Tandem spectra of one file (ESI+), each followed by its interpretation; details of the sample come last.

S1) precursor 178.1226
178.1225  100.0 precursor
155.9746  17.8
134.0961  8.3 C9H12N+
119.0493  46.4 C8H7O+
96.9369  3.6
91.0543  18.9 C7H7+
58.0656  17.2 C3H8N+
52.9112  3.0
51.0177  3.1
Assignment: The ion is C11H16NO+. (p = 1.00). RT 104 s.
Possible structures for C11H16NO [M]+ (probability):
- (3-formylphenyl)methyl-trimethylazanium, C[N+](C)(C)Cc1cccc(C=O)c1 17%
- (2-formylphenyl)methyl-trimethylazanium, C[N+](C)(C)Cc1ccccc1C=O 17%
- trimethyl(phenacyl)azanium, C[N+](C)(C)CC(=O)c1ccccc1 16%
- (4-formylphenyl)methyl-trimethylazanium, C[N+](C)(C)Cc1ccc(C=O)cc1 4%
- something else 46%

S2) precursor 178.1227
178.1223  100.0 precursor
155.9747  23.8
146.9503  4.7
134.0963  6.8 C9H12N+
119.0491  60.8 C8H7O+
102.9481  7.1
91.0543  13.1 C7H7+
88.0219  5.7
58.0656  23.7 C3H8N+
Assignment: The ion is C11H16NO+. (p = 1.00). RT 31 s.
Possible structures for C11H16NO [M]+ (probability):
- trimethyl(phenacyl)azanium, C[N+](C)(C)CC(=O)c1ccccc1 23%
- (3-formylphenyl)methyl-trimethylazanium, C[N+](C)(C)Cc1cccc(C=O)c1 18%
- (2-formylphenyl)methyl-trimethylazanium, C[N+](C)(C)Cc1ccccc1C=O 17%
- (4-formylphenyl)methyl-trimethylazanium, C[N+](C)(C)Cc1ccc(C=O)cc1 4%
- something else 38%

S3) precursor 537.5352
507.0512  2.2
421.0489  2.3
350.0450  2.2
339.9500  2.9
333.8495  2.0
300.3093  3.5
299.3058  26.3 C18H39N2O+
283.2812  9.1
282.2784  100.0 C18H36NO+
281.2950  33.8 C18H37N2+
132.0383  2.0
Assignment: C34H69N2O2+; most likely C34H68N2O2 as [M+H]+. No structure assigned. (p = 1.00). RT 195 s.
Possible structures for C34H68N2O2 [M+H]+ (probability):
- N-[2-(hexadecanoylamino)ethyl]hexadecanamide, CCCCCCCCCCCCCCCC(=O)NCCNC(=O)CCCCCCCCCCCCCCC 58%
- something else 42%

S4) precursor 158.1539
158.1540  100.0 precursor
135.9701  6.0
117.9595  20.8
116.9678  1.0
116.9614  1.1
116.1069  1.6
115.9641  1.6
103.0945  1.4
102.0913  42.5 C5H12NO+
94.9436  1.8
76.9332  6.8
57.0703  11.3 C4H9+
Assignment: C9H20NO+; most likely C9H19NO as [M+H]+. No structure assigned. (p = 0.91). RT 139 s.

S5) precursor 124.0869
124.0873  100.0 precursor
116.9719  1.0
107.0603  3.4 C6H7N2+
106.0648  1.2
84.0556  1.4 C3H6N3+
84.0446  1.8
83.0605  5.8 C4H7N2+
81.0698  1.0
79.0547  0.8
72.9374  0.6
Assignment: The ion is C6H10N3+. Class: Diazines. (p = 1.00). RT 152 s.

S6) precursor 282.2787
282.2775  100.0 precursor
240.2668  6.9
149.1322  7.6 C11H17+
135.1167  9.0 C10H15+
121.1011  9.0 C9H13+
99.0447  5.8
97.1010  8.8 C7H13+
95.0853  7.4 C7H11+
83.0857  12.5 C6H11+
78.9007  5.9
74.8894  6.3
71.0859  10.6 C5H11+
69.0703  24.6 C5H9+
57.0705  8.9 C4H9+
Assignment: The ion is C18H36NO+. (p = 1.00). RT 151 s.

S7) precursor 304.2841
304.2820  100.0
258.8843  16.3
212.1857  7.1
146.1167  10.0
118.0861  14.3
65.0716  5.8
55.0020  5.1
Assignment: No confident match or formula. RT 136 s.

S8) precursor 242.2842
242.2842  100.0 precursor
226.0807  11.3
160.7954  2.8
130.1590  11.4 C8H20N+
71.0858  18.4 C5H11+
59.8922  2.4
57.0703  24.9 C4H9+
Assignment: The ion is C16H36N+. Class: Organonitrogen compounds. (p = 1.00). RT 144 s.

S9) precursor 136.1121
136.1121  100.0 precursor
121.0885  2.5 C8H11N+•
95.0857  2.3 C7H11+
54.0345  1.7 C3H4N+
Assignment: The ion is C9H14N+. (p = 1.00). RT 186 s.

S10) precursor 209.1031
209.1041  34.3 precursor
192.1139  25.2
192.0764  6.2 C9H10N3O2+
185.9965  4.5
168.0766  100.0 C7H10N3O2+
167.9863  4.5
167.0927  90.4 C7H11N4O+
166.0967  22.5 C8H12N3O+
166.0600  3.3
151.1044  3.7
151.0609  3.5
151.0503  5.9 C7H7N2O2+
150.1025  33.2 C8H12N3+
150.0661  74.3 C7H8N3O+
149.0717  5.6 C8H9N2O+
148.0870  3.3
135.9703  17.5
126.0661  19.4 C5H8N3O+
125.0821  22.0 C5H9N4+
117.9595  66.4
110.0600  6.6 C6H8NO+
101.0198  3.8
Assignment: The ion is C9H13N4O2+. (p = 0.99). RT 343 s.

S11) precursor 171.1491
171.1494  100.0 precursor
150.1405  5.4
147.9691  23.8
116.9715  26.6
89.0708  86.5 C3H9N2O+
72.9373  37.1
72.0448  52.0 C3H6NO+
62.9447  6.0
55.0864  5.1
Assignment: C9H19N2O+; most likely C9H18N2O as [M+H]+. No structure assigned. (p = 0.96). RT 284 s.
Possible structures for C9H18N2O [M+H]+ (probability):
- 3-Cyclohexyl-1,1-dimethylurea, CN(C)C(=O)NC1CCCCC1 45%
- something else 55%

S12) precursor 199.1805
199.1810  34.3 precursor
134.9733  7.2
125.0011  6.2
117.9598  13.4
116.9621  12.6
113.0062  6.0
100.0760  29.5 C5H10NO+
83.0859  6.3 C6H11+
74.0966  100.0 C4H12N+
72.0447  5.3 C3H6NO+
54.0259  4.2
Assignment: C11H23N2O+; most likely C11H22N2O as [M+H]+. No structure assigned. Class: Organic carbonic acids and derivatives. (p = 0.93). RT 122 s.
Possible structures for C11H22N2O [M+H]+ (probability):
- 3-cyclohexyl-1,1-diethylurea, CCN(CC)C(=O)NC1CCCCC1 20%
- something else 80%

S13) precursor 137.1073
137.1072  100.0 precursor
122.0837  2.0 C7H10N2+•
120.0443  2.5
119.0605  2.0
113.0345  2.5
110.0715  5.7
110.0598  4.5
109.0762  7.3 C6H9N2+
97.0636  1.2
97.0397  1.2
96.0810  3.8 C6H10N+
96.0556  3.0
96.0445  3.7
95.0684  2.2
95.0605  5.1 C5H7N2+
94.0651  4.6 C6H8N+
82.0653  1.2 C5H8N+
69.0451  2.9 C3H5N2+
68.0499  4.4 C4H6N+
56.0500  1.9 C3H6N+
55.0296  2.0 C2H3N2+
54.0343  3.3 C3H4N+
Assignment: The ion is C8H13N2+. (p = 0.99). RT 344 s.

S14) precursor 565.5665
565.5661  5.6 precursor
328.3389  2.3
327.3367  20.1 C20H43N2O+
311.3131  10.0
310.3094  94.8 C20H40NO+
309.3258  27.0 C20H41N2+
299.3051  21.0 C18H39N2O+
283.2818  9.5
282.2785  100.0 C18H36NO+
281.2947  31.3 C18H37N2+
Assignment: C36H73N2O2+; most likely C36H72N2O2 as [M+H]+. No structure assigned. Class: Fatty Acyls. (p = 0.99). RT 223 s.
Possible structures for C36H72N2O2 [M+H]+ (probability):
- N-[2-(hexadecanoylamino)ethyl]octadecanamide, CCCCCCCCCCCCCCCCCC(=O)NCCNC(=O)CCCCCCCCCCCCCCC 56%
- something else 44%

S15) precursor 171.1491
171.1489  100.0 precursor
147.9693  10.7
142.0781  6.1
116.9720  26.6
106.9429  7.6
99.9480  9.7
93.1296  6.3
92.9541  5.6
90.9476  8.7
89.0709  73.3 C3H9N2O+
83.0855  8.7 C6H11+
76.9885  6.0
72.9374  35.3
72.0446  50.6 C3H6NO+
67.0041  4.8
57.0704  5.3 C4H9+
Assignment: C9H19N2O+; most likely C9H18N2O as [M+H]+. No structure assigned. (p = 0.95). RT 314 s.
Possible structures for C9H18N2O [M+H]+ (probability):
- 3-Cyclohexyl-1,1-dimethylurea, CN(C)C(=O)NC1CCCCC1 45%
- something else 55%

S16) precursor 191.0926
191.0929  100.0 precursor
173.0822  10.5 C9H9N4+
151.0608  3.6 C6H7N4O+
150.0663  16.8 C7H8N3O+
149.0820  13.0 C7H9N4+
149.0706  5.6 C8H9N2O+
149.0235  4.6
148.0865  10.6 C8H10N3+
125.0713  3.3 C6H9N2O+
109.0400  4.0 C5H5N2O+
108.0557  4.3 C5H6N3+
108.0443  2.9 C6H6NO+
107.0603  5.2 C6H7N2+
63.0631  2.2
Assignment: The ion is C9H11N4O+. (p = 1.00). RT 340 s.

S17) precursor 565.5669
328.6584  4.2
327.3370  22.3 C20H43N2O+
311.3169  5.8
310.3101  86.5 C20H40NO+
309.3262  24.5 C20H41N2+
299.3051  20.1 C18H39N2O+
283.2839  5.3
282.2783  100.0 C18H36NO+
281.2955  30.4 C18H37N2+
71.0853  3.3
64.9662  3.6
Assignment: C36H73N2O2+; most likely C36H72N2O2 as [M+H]+. No structure assigned. Class: Fatty Acyls. (p = 0.99). RT 171 s.
Possible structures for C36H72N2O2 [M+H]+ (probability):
- N-[2-(hexadecanoylamino)ethyl]octadecanamide, CCCCCCCCCCCCCCCCCC(=O)NCCNC(=O)CCCCCCCCCCCCCCC 56%
- something else 44%

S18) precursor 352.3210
352.3230  13.7 precursor
336.2975  12.2
335.2936  81.2 C22H39O2+
317.2846  8.9 C22H37O+
275.7263  7.4
191.9860  7.3
137.1322  8.2 C10H17+
135.1168  9.4 C10H15+
123.1171  29.6 C9H15+
121.1016  8.7 C9H13+
109.1010  59.1 C8H13+
97.1012  9.8 C7H13+
95.0856  100.0 C7H11+
83.0858  11.2 C6H11+
81.0700  87.3 C6H9+
71.0861  8.2 C5H11+
69.0701  26.1 C5H9+
67.0546  47.4 C5H7+
57.0703  13.6 C4H9+
55.0549  7.3 C4H7+
54.9162  5.0
Assignment: C22H42NO2+; most likely C22H38O2 as [M+NH4]+. No structure assigned. Class: Fatty Acyls. (p = 0.90). RT 162 s.

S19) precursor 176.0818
176.0813  100.0 precursor
159.0549  1.8 C9H7N2O+
158.0708  6.8 C9H8N3+
149.1065  1.8
149.0816  3.0
149.0705  5.4 C8H9N2O+
148.0864  8.6 C8H10N3+
136.0992  10.8
136.0618  1.6
136.0505  2.9 C6H6N3O+
135.0914  8.1
135.0661  6.0
135.0549  11.3 C7H7N2O+
134.0710  18.8 C7H8N3+
133.0758  6.5 C8H9N2+
122.0836  2.9 C7H10N2+•
111.0550  1.8 C5H7N2O+
107.0601  7.0 C6H7N2+
106.0647  1.9 C7H8N+
94.0396  1.6 C4H4N3+
93.0446  7.2 C5H5N2+
89.0595  7.5
Assignment: The ion is C9H10N3O+. (p = 0.99). RT 343 s.

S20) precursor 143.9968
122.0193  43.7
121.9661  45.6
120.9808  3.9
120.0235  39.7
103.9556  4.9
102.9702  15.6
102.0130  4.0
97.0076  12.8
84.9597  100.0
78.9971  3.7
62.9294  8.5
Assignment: No confident match or formula. RT 39 s.

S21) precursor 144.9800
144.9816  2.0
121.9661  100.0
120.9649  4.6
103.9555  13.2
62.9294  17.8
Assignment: No annotation. RT 309 s.

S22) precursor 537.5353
505.3323  4.1
306.0764  4.0
299.3042  15.4 C18H39N2O+
298.0297  4.7
283.2824  7.9
282.2788  100.0 C18H36NO+
281.2949  25.0 C18H37N2+
223.8319  4.4
145.0157  4.0
84.9010  3.5
83.1133  3.7
63.0093  3.3
56.9810  3.2
Assignment: C34H69N2O2+; most likely C34H68N2O2 as [M+H]+. No structure assigned. (p = 0.98). RT 153 s.
Possible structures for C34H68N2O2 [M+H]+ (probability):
- N-[2-(hexadecanoylamino)ethyl]hexadecanamide, CCCCCCCCCCCCCCCC(=O)NCCNC(=O)CCCCCCCCCCCCCCC 57%
- something else 43%

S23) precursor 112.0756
112.0757  100.0 precursor
96.0444  0.6
94.0651  1.6 C6H8N+
84.0807  1.3 C5H10N+
84.0639  0.5
84.0444  2.4 C4H6NO+
83.0605  6.2
71.0494  3.8 C4H7O+
71.0325  0.6
70.0654  18.8 C4H8N+
70.0402  1.6
70.0290  9.3 C3H4NO+
69.0703  1.9 C5H9+
69.0450  2.2
68.0498  1.5 C4H6N+
67.0545  1.5 C5H7+
Assignment: C6H10NO+; most likely C6H9NO as [M+H]+. No structure assigned. (p = 0.96). RT 344 s.
Possible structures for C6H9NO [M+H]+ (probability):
- N-Vinyl-2-pyrrolidone, C=CN1CCCC1=O 8%
- 2-methyl-3,5-dihydro-2H-pyridin-4-one, CC1CC(=O)CC=N1 5%
- Cc1nc(C)c(C)o1 4%
- 4-[(E)-prop-1-enyl]azetidin-2-one, CC=CC1CC(=O)N1 3%
- something else 80%

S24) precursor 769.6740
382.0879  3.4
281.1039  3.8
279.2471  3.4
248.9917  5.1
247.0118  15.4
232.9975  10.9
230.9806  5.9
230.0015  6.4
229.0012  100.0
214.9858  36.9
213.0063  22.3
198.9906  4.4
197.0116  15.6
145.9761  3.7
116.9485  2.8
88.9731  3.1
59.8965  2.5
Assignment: Not annotated. RT 275 s.

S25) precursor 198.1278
198.1277  6.6 precursor
181.1006  3.5
133.9743  6.0
131.9739  6.9
120.8378  3.8
116.9615  6.2
115.9645  45.9
113.9638  6.4
110.8508  3.4
103.0132  3.5
100.0758  7.1
92.0576  4.3
91.0542  100.0 C7H7+
74.0965  25.5
58.0657  3.7
Assignment: The ion is C14H16N+. Class: Benzene and substituted derivatives. (p = 0.97). RT 121 s.

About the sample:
Instrument: Q Exactive
Study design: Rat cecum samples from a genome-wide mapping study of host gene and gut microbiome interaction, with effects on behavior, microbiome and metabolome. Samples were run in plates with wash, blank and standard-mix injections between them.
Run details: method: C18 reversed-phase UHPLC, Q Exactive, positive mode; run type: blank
Study: SEED - Rat Cecum
Repository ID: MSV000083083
